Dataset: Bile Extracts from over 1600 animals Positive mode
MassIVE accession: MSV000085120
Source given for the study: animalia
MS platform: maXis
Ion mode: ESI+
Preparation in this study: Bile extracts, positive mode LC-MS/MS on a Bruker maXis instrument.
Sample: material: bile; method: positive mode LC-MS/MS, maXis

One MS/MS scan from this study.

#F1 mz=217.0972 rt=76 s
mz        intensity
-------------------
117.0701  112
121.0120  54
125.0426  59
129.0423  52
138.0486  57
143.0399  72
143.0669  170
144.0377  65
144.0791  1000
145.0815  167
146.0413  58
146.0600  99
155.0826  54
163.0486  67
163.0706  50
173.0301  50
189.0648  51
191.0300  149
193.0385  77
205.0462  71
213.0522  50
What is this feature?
Ion C12H13N2O2+, likely [M+H]+ of C12H12N2O2; structure open. Estimated probability 0.92.
Fragment ions: 117.0701 = C9H9+; 144.0791 = C10H10N+ (loss of C2H3NO2); 146.0600 = C9H8NO+ (loss of C3H5NO); 163.0486 = C8H7N2O2+ (loss of C4H6); 189.0648 = C10H9N2O2+ (loss of C2H4)
